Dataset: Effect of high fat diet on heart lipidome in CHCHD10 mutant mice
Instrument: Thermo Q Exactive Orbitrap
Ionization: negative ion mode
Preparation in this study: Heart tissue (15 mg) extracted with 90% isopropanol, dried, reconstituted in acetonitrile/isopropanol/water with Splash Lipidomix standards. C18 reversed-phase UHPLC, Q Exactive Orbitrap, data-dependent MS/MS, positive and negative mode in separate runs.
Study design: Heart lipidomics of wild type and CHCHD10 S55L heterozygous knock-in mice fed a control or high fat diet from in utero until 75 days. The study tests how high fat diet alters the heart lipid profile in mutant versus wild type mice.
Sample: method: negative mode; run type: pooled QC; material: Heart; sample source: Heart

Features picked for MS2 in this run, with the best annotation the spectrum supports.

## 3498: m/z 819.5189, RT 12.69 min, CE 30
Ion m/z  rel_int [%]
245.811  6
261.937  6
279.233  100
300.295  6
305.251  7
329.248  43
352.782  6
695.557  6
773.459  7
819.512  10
Likely formula C46H77O10P ([M-H]-, ion C46H76O10P-). Class: Glycerophospholipids. Estimated probability 0.96.
Peak assignments: 819.512: precursor; 329.248: C22H33O2-; 279.233: C18H31O2-

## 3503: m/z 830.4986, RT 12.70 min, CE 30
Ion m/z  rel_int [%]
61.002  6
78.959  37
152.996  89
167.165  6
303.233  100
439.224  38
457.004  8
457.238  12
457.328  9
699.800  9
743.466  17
phosphatidylserine; PS 20:4_20:4; C46H74NO10P; [M-H]-.
Peak assignments: 743.466: C43H68O8P- loss of C3H5NO2; 457.238: C26H36NO4P-•; 439.224: C23H36O6P-; 303.233: C20H31O2-; 152.996: C3H6O5P-; 78.959: O3P-

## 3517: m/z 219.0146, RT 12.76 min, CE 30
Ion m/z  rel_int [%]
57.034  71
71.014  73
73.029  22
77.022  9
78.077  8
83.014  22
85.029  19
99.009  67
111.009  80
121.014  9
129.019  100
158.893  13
Ion formula C7H7O8-; adduct and structure open. Estimated probability 0.99.
Peak assignments: 129.019: C5H5O4- loss of C2H2O4; 121.014: C3H5O5- loss of C4H2O3; 111.009: C5H3O3- loss of C2H4O5; 99.009: C4H3O3- loss of C3H4O5; 85.029: C4H5O2- loss of C3H2O6; 83.014: C4H3O2- loss of C3H4O6; 73.029: C3H5O2- loss of C4H2O6; 71.014: C3H3O2- loss of C4H4O6; 57.034: C3H5O- loss of C4H2O7

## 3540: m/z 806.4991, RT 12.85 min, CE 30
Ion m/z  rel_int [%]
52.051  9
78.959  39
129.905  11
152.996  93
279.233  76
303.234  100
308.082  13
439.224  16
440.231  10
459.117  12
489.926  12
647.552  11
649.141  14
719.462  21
Fragments are those of a phosphatidylserine. Mass fits PS 18:2_20:4, C44H74NO10P, as [M-H]-. Double-bond positions are not determined.
Peak assignments: 439.224: C23H36O6P-; 308.082: C15H17O5P-•; 303.234: C20H31O2-; 279.233: C18H31O2-; 152.996: C3H6O5P-; 78.959: O3P-

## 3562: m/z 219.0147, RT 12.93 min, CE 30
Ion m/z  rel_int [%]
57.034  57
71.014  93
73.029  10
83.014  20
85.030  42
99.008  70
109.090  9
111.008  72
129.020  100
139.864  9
Ion formula C7H7O8-; adduct and structure open. Estimated probability 0.99.
Peak assignments: 129.020: C5H5O4- loss of C2H2O4; 111.008: C5H3O3- loss of C2H4O5; 99.008: C4H3O3- loss of C3H4O5; 85.030: C4H5O2- loss of C3H2O6; 83.014: C4H3O2- loss of C3H4O6; 73.029: C3H5O2- loss of C4H2O6; 71.014: C3H3O2- loss of C4H4O6; 57.034: C3H5O- loss of C4H2O7

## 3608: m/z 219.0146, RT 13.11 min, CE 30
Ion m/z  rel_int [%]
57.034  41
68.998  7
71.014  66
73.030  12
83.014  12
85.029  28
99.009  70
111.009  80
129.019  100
Ion formula C7H7O8-; adduct and structure open. Estimated probability 0.99.
Peak assignments: 129.019: C5H5O4- loss of C2H2O4; 111.009: C5H3O3- loss of C2H4O5; 99.009: C4H3O3- loss of C3H4O5; 85.029: C4H5O2- loss of C3H2O6; 83.014: C4H3O2- loss of C3H4O6; 73.030: C3H5O2- loss of C4H2O6; 71.014: C3H3O2- loss of C4H4O6; 68.998: C3HO2- loss of C4H6O6; 57.034: C3H5O- loss of C4H2O7

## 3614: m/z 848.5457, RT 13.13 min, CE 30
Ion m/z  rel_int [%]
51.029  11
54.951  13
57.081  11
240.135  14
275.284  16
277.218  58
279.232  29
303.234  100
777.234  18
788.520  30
Head-group and chain ions give phosphatidylcholine: PC 18:3_20:4, C46H78NO8P, [M+HCOO]-. Double-bond positions are not determined.
Peak assignments: 303.234: C20H31O2-; 277.218: C18H29O2-

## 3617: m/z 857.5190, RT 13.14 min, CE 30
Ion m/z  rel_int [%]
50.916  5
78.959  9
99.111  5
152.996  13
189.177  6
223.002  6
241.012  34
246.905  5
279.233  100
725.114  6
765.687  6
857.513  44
phosphatidylinositol; PI 18:2_18:2; C45H79O13P; [M-H]-. Chain lengths come from the fragments; sn-positions and double-bond positions are open.
Peak assignments: 857.513: precursor; 279.233: C18H31O2-; 241.012: C6H10O8P-; 223.002: C6H8O7P-; 152.996: C3H6O5P-; 78.959: O3P-

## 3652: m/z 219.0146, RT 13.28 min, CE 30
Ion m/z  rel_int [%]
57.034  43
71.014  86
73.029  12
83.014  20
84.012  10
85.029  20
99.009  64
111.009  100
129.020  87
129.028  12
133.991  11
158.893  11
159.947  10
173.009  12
Ion formula C7H7O8-; adduct and structure open. Estimated probability 0.99.
Peak assignments: 173.009: C6H5O6- loss of CH2O2; 129.020: C5H5O4- loss of C2H2O4; 111.009: C5H3O3- loss of C2H4O5; 99.009: C4H3O3- loss of C3H4O5; 85.029: C4H5O2- loss of C3H2O6; 83.014: C4H3O2- loss of C3H4O6; 73.029: C3H5O2- loss of C4H2O6; 71.014: C3H3O2- loss of C4H4O6; 57.034: C3H5O- loss of C4H2O7

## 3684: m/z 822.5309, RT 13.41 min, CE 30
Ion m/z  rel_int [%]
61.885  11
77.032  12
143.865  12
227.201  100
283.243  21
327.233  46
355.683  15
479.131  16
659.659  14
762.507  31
Fragments are those of a phosphatidylcholine. Mass fits PC 14:0_22:6, C44H76NO8P, as [M+HCOO]-. Double-bond positions are not determined.
Peak assignments: 762.507: C43H73NO8P- loss of C2H4O2; 327.233: C22H31O2-; 283.243: C21H31-; 227.201: C14H27O2-

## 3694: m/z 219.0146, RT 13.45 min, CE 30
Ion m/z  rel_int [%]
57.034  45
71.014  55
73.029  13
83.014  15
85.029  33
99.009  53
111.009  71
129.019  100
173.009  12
Ion formula C7H7O8-; adduct and structure open. Estimated probability 0.99.
Peak assignments: 173.009: C6H5O6- loss of CH2O2; 129.019: C5H5O4- loss of C2H2O4; 111.009: C5H3O3- loss of C2H4O5; 99.009: C4H3O3- loss of C3H4O5; 85.029: C4H5O2- loss of C3H2O6; 83.014: C4H3O2- loss of C3H4O6; 73.029: C3H5O2- loss of C4H2O6; 71.014: C3H3O2- loss of C4H4O6; 57.034: C3H5O- loss of C4H2O7

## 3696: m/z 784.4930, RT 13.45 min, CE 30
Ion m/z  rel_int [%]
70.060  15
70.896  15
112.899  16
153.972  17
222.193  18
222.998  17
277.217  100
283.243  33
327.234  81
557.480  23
Likely formula C45H72NO8P ([M-H]-, ion C45H71NO8P-). Class: Glycerophospholipids. Estimated probability 0.96.
Peak assignments: 283.243: C21H31-; 277.217: C18H29O2-
